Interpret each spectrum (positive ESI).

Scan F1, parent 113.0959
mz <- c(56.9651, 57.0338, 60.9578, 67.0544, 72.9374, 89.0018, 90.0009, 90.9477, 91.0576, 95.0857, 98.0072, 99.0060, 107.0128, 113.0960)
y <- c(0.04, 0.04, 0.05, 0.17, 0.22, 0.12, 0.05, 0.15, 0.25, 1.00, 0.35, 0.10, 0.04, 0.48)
Likely formula C7H12O ([M+H]+, ion C7H13O+). Class: Organooxygen compounds. Estimated probability 0.97. RT = 447 s Energy setting: 40.
Structure candidates for C7H12O [M+H]+, most likely first: 2-methylcyclohexanone, CC1CCCCC1=O 0.29; 4-Heptenal, CCC=CCCC=O 0.08; other 0.63
Assigned peaks: 113.0960 = C7H13O+ precursor; 95.0857 = C7H11+ (H2O lost); 67.0544 = C5H7+ (C2H6O lost); 57.0338 = C3H5O+ (C4H8 lost)

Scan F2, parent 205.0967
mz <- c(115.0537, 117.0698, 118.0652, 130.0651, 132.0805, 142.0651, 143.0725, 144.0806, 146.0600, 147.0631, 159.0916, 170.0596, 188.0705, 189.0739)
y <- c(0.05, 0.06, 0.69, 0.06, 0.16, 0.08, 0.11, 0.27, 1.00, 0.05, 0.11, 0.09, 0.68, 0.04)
[M+H]+ of Tryptophan (C11H12N2O2); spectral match. C(N)(Cc1c[nH]c2ccccc12)C(=O)O. RT = 459 s Energy setting: 40.
Assigned peaks: 188.0705 = C11H10NO2+ (NH3 lost); 170.0596 = C11H8NO+ (H2O + NH3 lost); 159.0916 = C10H11N2+ tryptophan immonium; 146.0600 = C9H8NO+ (C2H5NO lost); 144.0806 = C10H10N+ (CH3NO2 lost); 143.0725 = C10H9N+•; 142.0651 = C10H8N+ (CH5NO2 lost); 132.0805 = C9H10N+ (piece *Cc1c[nH]c2ccccc12); 130.0651 = C9H8N+ indolylmethyl (quinolinium); 118.0652 = C8H8N+ (piece *c1c[nH]c2ccccc12); 117.0698 = C9H9+ (C2H4N2O2 lost); 115.0537 = C9H7+ (C2H6N2O2 lost)

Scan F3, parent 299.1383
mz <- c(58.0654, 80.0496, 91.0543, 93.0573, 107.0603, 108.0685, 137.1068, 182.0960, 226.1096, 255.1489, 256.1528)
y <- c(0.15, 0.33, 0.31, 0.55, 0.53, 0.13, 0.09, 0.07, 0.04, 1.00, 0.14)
Likely formula C17H18N2O3 ([M+H]+, ion C17H19N2O3+). Estimated probability 0.99. RT = 492 s Energy setting: 40.
Structure candidates for C17H18N2O3 [M+H]+, most likely first: CCN(Cc1ccncc1)C(=O)C(C(=O)O)c1ccccc1 (in silico) 0.24; other 0.76
Assigned peaks: 255.1489 = C16H19N2O+ (CO2 lost); 182.0960 = C13H12N+; 137.1068 = C8H13N2+; 108.0685 = C6H8N2+•; 107.0603 = C6H7N2+; 93.0573 = C6H7N+•; 91.0543 = C7H7+; 80.0496 = C5H6N+; 58.0654 = C3H8N+

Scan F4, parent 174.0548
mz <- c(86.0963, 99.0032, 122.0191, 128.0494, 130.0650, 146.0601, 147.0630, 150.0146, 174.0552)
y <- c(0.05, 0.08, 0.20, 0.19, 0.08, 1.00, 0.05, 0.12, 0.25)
Composition C10H8NO2+; not identified further. Estimated probability 1.00. RT = 458 s Energy setting: 40.
Structure candidates, most likely first: (2-oxo-2,3-dihydro-1H-indol-3-yl)acetic acid, O=C(O)CC1C(O)=Nc2ccccc21 as [M+H-H2O]+ 0.26; N-Phenylmaleimide, O=C1C=CC(=O)N1c1ccccc1 as [M+H]+ 0.04; other 0.70
Assigned peaks: 174.0552 = C10H8NO2+ precursor; 146.0601 = C9H8NO+ (CO lost); 130.0650 = C9H8N+ (CO2 lost); 128.0494 = C9H6N+ (CH2O2 lost)

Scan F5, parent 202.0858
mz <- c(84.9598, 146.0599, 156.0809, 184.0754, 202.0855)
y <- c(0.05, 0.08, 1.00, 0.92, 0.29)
C12H12NO2+ fits the precursor and fragments; [M+H]+ of C12H11NO2. Structure not assigned. RT = 450 s Energy setting: 40.
Assigned peaks: 202.0855 = C12H12NO2+ precursor; 184.0754 = C12H10NO+ (H2O lost); 156.0809 = C11H10N+ (CH2O2 lost); 146.0599 = C9H8NO+ (C3H4O lost)

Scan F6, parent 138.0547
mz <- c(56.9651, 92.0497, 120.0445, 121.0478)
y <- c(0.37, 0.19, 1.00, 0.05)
Composition C7H8NO2+; not identified further. Estimated probability 1.00. RT = 460 s Energy setting: 40.
Assigned peaks: 120.0445 = C7H6NO+ (H2O lost); 92.0497 = C6H6N+ (CH2O2 lost)

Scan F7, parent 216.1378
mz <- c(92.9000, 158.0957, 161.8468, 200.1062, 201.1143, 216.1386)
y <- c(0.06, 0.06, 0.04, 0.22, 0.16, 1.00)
Composition C14H18NO+; not identified further. Estimated probability 0.99. RT = 478 s Energy setting: 40.
Assigned peaks: 216.1386 = C14H18NO+ precursor; 201.1143 = C13H15NO+•; 200.1062 = C13H14NO+ (CH4 lost); 158.0957 = C11H12N+ (C3H6O lost)

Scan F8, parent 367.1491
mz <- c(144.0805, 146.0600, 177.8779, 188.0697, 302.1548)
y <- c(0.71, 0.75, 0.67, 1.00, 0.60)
Composition C17H23N2O7+; not identified further. Estimated probability 0.95. RT = 451 s Energy setting: 40.
Structure candidates for C17H22N2O7 [M+H]+, most likely first: O=C(O)C(Cc1c[nH]c2ccccc12)NCC(=O)C(O)C(O)C(O)CO 0.12; N-(1-Deoxy-1-fructosyl)tryptophan, O=C(O)C(Cc1c[nH]c2ccccc12)NCC1(O)OC(CO)C(O)C1O 0.04; O=C(O)C(Cc1c[nH]c2ccccc12)NC1OC(CO)C(O)C(O)C1O 0.04; O=C(O)C(Cc1c[nH]c2ccccc12)NCC1(O)OCC(O)C(O)C1O 0.03; other 0.77
Assigned peaks: 188.0697 = C11H10NO2+; 146.0600 = C9H8NO+; 144.0805 = C10H10N+

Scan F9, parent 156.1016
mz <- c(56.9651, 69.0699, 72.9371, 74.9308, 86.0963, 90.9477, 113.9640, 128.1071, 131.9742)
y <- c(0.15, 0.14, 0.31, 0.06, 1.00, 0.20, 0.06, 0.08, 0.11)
Composition C8H14NO2+; not identified further. Estimated probability 1.00. RT = 484 s Energy setting: 40.
Structure candidates, most likely first: 4-[(2S)-butan-2-yl]-2-methyl-4H-1,3-oxazol-5-one, CCC(C)C1N=C(C)OC1=O as [M+H]+ 0.08; 4-butyl-2-methyl-4H-1,3-oxazol-5-one, CCCCC1N=C(C)OC1=O as [M+H]+ 0.07; N-Acetyl-allo-isoleucine, CCC(C)C(NC(C)=O)C(=O)O as [M+H-H2O]+ 0.05; other 0.80
Assigned peaks: 128.1071 = C7H14NO+ (CO lost); 86.0963 = C5H12N+ (C3H2O2 lost); 69.0699 = C5H9+ (C3H5NO2 lost)

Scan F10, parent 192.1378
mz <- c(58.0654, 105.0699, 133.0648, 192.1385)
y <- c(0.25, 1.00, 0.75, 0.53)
Composition C12H18NO+; not identified further. Estimated probability 0.91. RT = 441 s Energy setting: 40.
Structure candidates for C12H18NO [M]+, most likely first: (4-acetylphenyl)methyl-trimethylazanium, CC(=O)c1ccc(C[N+](C)(C)C)cc1 0.30; other 0.70
Assigned peaks: 192.1385 = C12H18NO+ precursor; 133.0648 = C9H9O+ (C3H9N lost); 105.0699 = C8H9+ (C4H9NO lost); 58.0654 = C3H8N+

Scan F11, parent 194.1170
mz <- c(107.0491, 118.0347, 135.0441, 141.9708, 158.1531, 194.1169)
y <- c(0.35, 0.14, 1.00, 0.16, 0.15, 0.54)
Composition C11H16NO2+; not identified further. Estimated probability 0.99. RT = 472 s Energy setting: 40.
Assigned peaks: 194.1169 = C11H16NO2+ precursor; 135.0441 = C8H7O2+ (C3H9N lost); 107.0491 = C7H7O+ (C4H9NO lost)

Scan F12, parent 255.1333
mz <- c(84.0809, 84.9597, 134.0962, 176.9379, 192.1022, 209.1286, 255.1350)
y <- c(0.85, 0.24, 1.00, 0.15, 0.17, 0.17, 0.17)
Likely formula C12H18N2O4 ([M+H]+, ion C12H19N2O4+). Estimated probability 0.95. RT = 443 s Energy setting: 40.
Structure candidates for C12H18N2O4 [M+H]+, most likely first: NC(CCCCn1cccc1C(=O)CO)C(=O)O (in silico) 0.17; other 0.83
Assigned peaks: 255.1350 = C12H19N2O4+ precursor; 209.1286 = C11H17N2O2+ (CH2O2 lost); 192.1022 = C11H14NO2+ (CH5NO2 lost); 134.0962 = C9H12N+; 84.0809 = C5H10N+

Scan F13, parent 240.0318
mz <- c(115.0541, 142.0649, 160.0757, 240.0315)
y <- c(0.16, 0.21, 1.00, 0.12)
Likely formula C10H9NO4S ([M+H]+, ion C10H10NO4S+). Estimated probability 0.99. RT = 447 s Energy setting: 40.
Structure candidates for C10H9NO4S [M+H]+, most likely first: Cc1cc(OS(=O)(=O)O)nc2ccccc12 (in silico) 0.09; quinolin-2-ylmethyl hydrogen sulfate, O=S(=O)(O)OCc1ccc2ccccc2n1 (in silico) 0.04; other 0.87
Assigned peaks: 240.0315 = C10H10NO4S+ precursor; 160.0757 = C10H10NO+ (SO3 lost); 142.0649 = C10H8N+ (H2O4S lost); 115.0541 = C9H7+

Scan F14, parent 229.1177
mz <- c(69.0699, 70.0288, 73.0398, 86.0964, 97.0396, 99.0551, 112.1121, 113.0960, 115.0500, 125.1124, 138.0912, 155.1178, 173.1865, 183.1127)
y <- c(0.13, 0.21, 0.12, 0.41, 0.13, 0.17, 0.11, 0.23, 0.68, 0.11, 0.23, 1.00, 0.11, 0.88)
Likely formula C10H16N2O4 ([M+H]+, ion C10H17N2O4+). Estimated probability 0.79. RT = 452 s Energy setting: 40.
Assigned peaks: 183.1127 = C9H15N2O2+ (CH2O2 lost); 155.1178 = C8H15N2O+ (C2H2O3 lost); 138.0912 = C8H12NO+ (C2H5NO3 lost); 115.0500 = C4H7N2O2+; 113.0960 = C7H13O+; 112.1121 = C7H14N+; 99.0551 = C4H7N2O+; 97.0396 = C4H5N2O+; 86.0964 = C5H12N+; 73.0398 = C2H5N2O+; 70.0288 = C3H4NO+; 69.0699 = C5H9+

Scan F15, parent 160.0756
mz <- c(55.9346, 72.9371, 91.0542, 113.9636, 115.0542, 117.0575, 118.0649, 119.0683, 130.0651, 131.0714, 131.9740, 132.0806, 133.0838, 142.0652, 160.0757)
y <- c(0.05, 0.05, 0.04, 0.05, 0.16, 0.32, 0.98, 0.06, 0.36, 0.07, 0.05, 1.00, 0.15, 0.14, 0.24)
Likely formula C10H9NO ([M+H]+, ion C10H10NO+). Class: Indoles and derivatives. Estimated probability 0.94. RT = 459 s Energy setting: 40.
Structure candidates for C10H9NO [M+H]+, most likely first: Indole-3-acetaldehyde, O=CCc1c[nH]c2ccccc12 0.28; other 0.72
Assigned peaks: 160.0757 = C10H10NO+ precursor; 142.0652 = C10H8N+ (H2O lost); 132.0806 = C9H10N+ (CO lost); 130.0651 = C9H8N+ (CH2O lost); 118.0649 = C8H8N+ (C2H2O lost); 117.0575 = C8H7N+•; 115.0542 = C9H7+ (CH3NO lost); 91.0542 = C7H7+ (C3H3NO lost)

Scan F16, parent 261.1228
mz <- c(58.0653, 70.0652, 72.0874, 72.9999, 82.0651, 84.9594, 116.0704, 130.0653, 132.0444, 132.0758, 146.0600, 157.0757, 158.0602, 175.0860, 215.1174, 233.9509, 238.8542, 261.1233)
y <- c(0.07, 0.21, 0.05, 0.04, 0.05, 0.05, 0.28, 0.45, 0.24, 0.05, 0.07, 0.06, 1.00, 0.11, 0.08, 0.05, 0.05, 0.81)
Composition C14H17N2O3+; not identified further. Estimated probability 0.99. RT = 463 s Energy setting: 40.
Assigned peaks: 261.1233 = C14H17N2O3+ precursor; 215.1174 = C13H15N2O+ (CH2O2 lost); 175.0860 = C10H11N2O+ (C4H6O2 lost); 158.0602 = C10H8NO+; 157.0757 = C10H9N2+; 146.0600 = C9H8NO+; 132.0444 = C8H6NO+; 130.0653 = C9H8N+; 116.0704 = C5H10NO2+; 82.0651 = C5H8N+; 70.0652 = C4H8N+; 58.0653 = C3H8N+

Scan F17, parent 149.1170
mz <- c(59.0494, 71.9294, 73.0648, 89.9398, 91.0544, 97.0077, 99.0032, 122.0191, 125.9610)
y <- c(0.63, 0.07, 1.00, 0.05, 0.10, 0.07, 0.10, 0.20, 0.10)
Likely formula C7H16O3 ([M+H]+, ion C7H17O3+). Estimated probability 0.92. RT = 457 s Energy setting: 40.
Assigned peaks: 73.0648 = C4H9O+ (C3H8O2 lost); 59.0494 = C3H7O+ (C4H10O2 lost)

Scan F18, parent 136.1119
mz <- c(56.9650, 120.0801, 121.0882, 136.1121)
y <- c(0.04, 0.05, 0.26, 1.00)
Composition C9H14N+; not identified further. Estimated probability 1.00. RT = 449 s Energy setting: 40.
Assigned peaks: 136.1121 = C9H14N+ precursor; 121.0882 = C8H11N+•; 120.0801 = C8H10N+ (CH4 lost)

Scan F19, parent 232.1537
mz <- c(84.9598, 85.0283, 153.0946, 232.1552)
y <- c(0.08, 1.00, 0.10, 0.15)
Composition C11H22NO4+; not identified further. Estimated probability 0.92. RT = 444 s Energy setting: 40.
Assigned peaks: 232.1552 = C11H22NO4+ precursor; 85.0283 = C4H5O2+

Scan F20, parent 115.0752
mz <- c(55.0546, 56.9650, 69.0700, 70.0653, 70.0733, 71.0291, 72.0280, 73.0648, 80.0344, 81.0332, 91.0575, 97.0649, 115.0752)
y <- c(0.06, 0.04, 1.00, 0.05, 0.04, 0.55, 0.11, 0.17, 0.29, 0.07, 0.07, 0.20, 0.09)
Likely formula C6H10O2 ([M+H]+, ion C6H11O2+). Estimated probability 0.98. RT = 467 s Energy setting: 40.
Structure candidates for C6H10O2 [M+H]+, most likely first: Caprolactone, O=C1CCCCCO1 0.33; 5-Hexanolide, CC1CCCC(=O)O1 0.11; Gamma-Caprolactone, CCC1CCC(=O)O1 0.07; Hexane-2,5-dione, CC(=O)CCC(C)=O 0.03; other 0.46
Assigned peaks: 115.0752 = C6H11O2+ precursor; 97.0649 = C6H9O+ (H2O lost); 81.0332 = C5H5O+ (CH6O lost); 73.0648 = C4H9O+ (C2H2O lost); 69.0700 = C5H9+ (CH2O2 lost); 55.0546 = C4H7+ (C2H4O2 lost)

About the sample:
Organism: Canis lupus familiaris
Instrument: Thermo Q Exactive Orbitrap
Run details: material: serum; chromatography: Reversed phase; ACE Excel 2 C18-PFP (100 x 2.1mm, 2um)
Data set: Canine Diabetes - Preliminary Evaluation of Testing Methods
